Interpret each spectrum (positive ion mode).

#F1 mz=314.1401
strong (>30%): 121.0667 145.0285 [C9H5O2+] 177.0549 [C10H9O3+ feruloyl acylium]
medium (5-30%): 77.0402 [C6H5+ phenyl] 89.0388 [C7H5+] 91.0555 [C7H7+ benzyl/tropylium] 93.0714 [C7H9+] 103.0574 117.0314
weak (<5%): 79.0546
Interpretation: [M+H]+, C18H19NO4, O(C)c1cc(C=CC(=O)NCCc2ccc(O)cc2)ccc1O, feruloyltyramine [level 2] Stereochemistry is not determined. Compound class: Benzenoids > Phenols. RT 3.4 min.

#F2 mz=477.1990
strong (>30%): 137.0591 [C8H9O2+] 165.0918 [C10H13O2+]
medium (5-30%): 73.0309 177.0914 [C11H13O2+] 183.1003 [C10H15O3+] 207.1016 [C12H15O3+] 295.1038 [C11H19O9+]
weak (<5%): 85.0286 [C4H5O2+] 119.0859 [C9H11+] 127.0427 133.0506 147.0815 187.0708 255.0919
Interpretation: Likely formula C21H32O12 ([M+H]+, ion C21H33O12+). (p = 0.92). RT 3.1 min.

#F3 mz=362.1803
strong (>30%): 137.0603 [C8H9O2+] 165.0922 [C10H13O2+]
medium (5-30%): 119.0861 [C9H11+] 147.0822 [C10H11O+]
weak (<5%): 85.0274 91.0556 109.0642 117.0711 128.0621 183.0999
Interpretation: Likely formula C16H24O8 ([M+NH4]+, ion C16H28NO8+). (p = 0.99). RT 3.4 min.

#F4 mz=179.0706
strong (>30%): 65.0398 [C5H5+] 91.0539 [C7H7+ (loss of C3H4O3)] 119.0493 [C8H7O+ (loss of C2H4O2)]
medium (5-30%): 77.0391 [C6H5+] 79.0545 [C6H7+] 89.0403 [C7H5+ (loss of C3H6O3)] 90.0486 105.0688 [C8H9+ (loss of C2H2O3)] 107.0486 [C7H7O+ (loss of C3H4O2)] 115.0563 118.0409 135.0435 [C8H7O2+ (loss of C2H4O)] 146.0355 147.0436 [C9H7O2+ (loss of CH4O)]
Interpretation: Likely formula C10H10O3 ([M+H]+, ion C10H11O3+). (p = 0.97). RT 3.1 min.
Ranked candidates for C10H10O3 [M+H]+: 12% Coniferyl aldehyde, COc1cc(C=CC=O)ccc1O; 8% 3-(3-hydroxy-4-methoxyphenyl)prop-2-enal, COc1ccc(C=CC=O)cc1O; 3% 7-methoxy-2H-chromen-8-ol, COc1ccc2c(c1O)OCC=C2; 77% other

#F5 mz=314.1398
strong (>30%): 121.0649 [C8H9O+ (piece *CCc1ccc(O)cc1)] 145.0284 [C9H5O2+] 177.0551 [C10H9O3+ feruloyl acylium] 314.1398 [precursor]
medium (5-30%): 77.0386 [C6H5+ phenyl] 89.0387 [C7H5+] 91.0546 [C7H7+ benzyl/tropylium] 93.0700 [C7H9+] 103.0551 [C8H7+] 117.0340 [C8H5O+]
weak (<5%): 149.0588 [C9H9O2+ (piece *C=Cc1ccc(O)c(OC)c1)] 169.0612 193.9053 254.1274
Interpretation: Neutral formula C18H19NO4 ([M+H]+); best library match feruloyltyramine, SMILES COc1cc(C=CC(=O)NCCc2ccc(O)cc2)ccc1O. Compound class: Phenols. RT 3.4 min.

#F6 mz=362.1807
strong (>30%): 137.0594 [C8H9O2+] 165.0910 [C10H13O2+]
medium (5-30%): 119.0864 [C9H11+] 147.0819 [C10H11O+] 183.1041
weak (<5%): 91.0557
Interpretation: Likely formula C16H24O8 ([M+NH4]+, ion C16H28NO8+). (p = 0.99). RT 3.4 min.

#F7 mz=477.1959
strong (>30%): 137.0605 [C8H9O2+] 165.0903 [C10H13O2+]
medium (5-30%): 69.0340 [C4H5O+] 85.0301 [C4H5O2+] 97.0297 [C5H5O2+] 115.0402 [C5H7O3+] 147.0827 183.1012 [C10H15O3+] 195.0970 295.1073
weak (<5%): 73.0305 163.0590 [C6H11O5+] 177.0887 291.1270
Interpretation: Likely formula C21H32O12 ([M+H]+, ion C21H33O12+). (p = 0.92). RT 3.2 min.

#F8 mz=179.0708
strong (>30%): 65.0407 91.0555 [C7H7+ (loss of C3H4O3)] 107.0502 [C7H7O+ (loss of C3H4O2)] 119.0481 [C8H7O+ (loss of C2H4O2)] 146.0343 147.0440 [C9H7O2+ (loss of CH4O)]
medium (5-30%): 77.0380 [C6H5+] 79.0545 [C6H7+] 89.0382 [C7H5+ (loss of C3H6O3)] 94.0450 118.0402 133.0664 [C9H9O+ (loss of CH2O2)] 161.0619 179.0735
Interpretation: Likely formula C10H10O3 ([M+H]+, ion C10H11O3+). (p = 0.91). RT 3.1 min.
Ranked candidates for C10H10O3 [M+H]+: 14% Coniferyl aldehyde, COc1cc(C=CC=O)ccc1O; 14% 3-(3-hydroxy-4-methoxyphenyl)prop-2-enal, COc1ccc(C=CC=O)cc1O; 5% 3-(2-hydroxy-3-methoxyphenyl)prop-2-enal, COc1cccc(C=CC=O)c1O; 4% 3-(3-hydroxy-2-methoxyphenyl)prop-2-enal, COc1c(O)cccc1C=CC=O; 63% other

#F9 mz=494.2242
strong (>30%): 137.0592 [C8H9O2+] 165.0916 [C10H13O2+]
medium (5-30%): 85.0301 [C4H5O2+] 97.0274 [C5H5O2+] 115.0405 [C5H7O3+] 133.0497 [C5H9O4+] 177.0879 183.1026 [C10H15O3+] 241.0711 [C11H13O6+] 243.1049 291.1288 297.1404 315.1393 345.1497
Interpretation: Likely formula C21H32O12 ([M+NH4]+, ion C21H36NO12+). (p = 0.97). RT 3.1 min.

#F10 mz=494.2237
strong (>30%): 165.0909 [C10H13O2+]
medium (5-30%): 115.0394 [C5H7O3+] 137.0599 [C8H9O2+] 183.1009 [C10H15O3+] 291.1255 345.1501
weak (<5%): 73.0295 85.0295 [C4H5O2+] 97.0294 [C5H5O2+] 133.0497 145.0508 [C6H9O4+] 147.0821 [C10H11O+] 177.0929 [C11H13O2+] 295.1017
Interpretation: Likely formula C21H32O12 ([M+NH4]+, ion C21H36NO12+). (p = 0.97). RT 3.2 min.

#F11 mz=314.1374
strong (>30%): 121.0643 [C8H9O+ (piece *CCc1ccc(O)cc1)] 145.0282 [C9H5O2+] 177.0546 [C10H9O3+ feruloyl acylium]
medium (5-30%): 77.0397 [C6H5+ phenyl] 89.0380 [C7H5+] 91.0543 [C7H7+ benzyl/tropylium] 93.0709 [C7H9+] 103.0538 [C8H7+] 117.0344 [C8H5O+] 149.0579 238.1056 314.1374 [precursor]
weak (<5%): 250.1140 268.0904
Interpretation: Putatively feruloyltyramine (C18H19NO4, [M+H]+): COc1cc(C=CC(=O)NCCc2ccc(O)cc2)ccc1O. Class: Benzenoids > Phenols. RT 3.3 min.

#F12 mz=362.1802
strong (>30%): 137.0595 [C8H9O2+] 165.0917 [C10H13O2+]
medium (5-30%): 91.0550 [C7H7+] 117.0698 119.0846 [C9H11+] 147.0799 183.0991
weak (<5%): 69.0353 80.0510 85.0286 [C4H5O2+] 217.0562
Interpretation: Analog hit: 3-[4-methoxy-2-[(2S,3R,4S,5S,6R)-3,4,5-trihydroxy-6-(hydroxymethyl)oxan-2-yl]oxyphenyl]propanoic acid | COc1ccc(CCC(=O)O)c(OC2OC(CO)C(O)C(O)C2O)c1 | [M+NH4]+ | delta -13.9793 | +H2 -O. Formula C16H24O8, [M+NH4]+. The scaffold is a hypothesis. RT 3.3 min.

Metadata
Source given for the study: unidentified soil organisms
Instrument: TripleTOF 5600
Sample: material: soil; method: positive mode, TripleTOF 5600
Title: Nitrogen deposition soil samples
Keywords: untargeted soil metabolomics
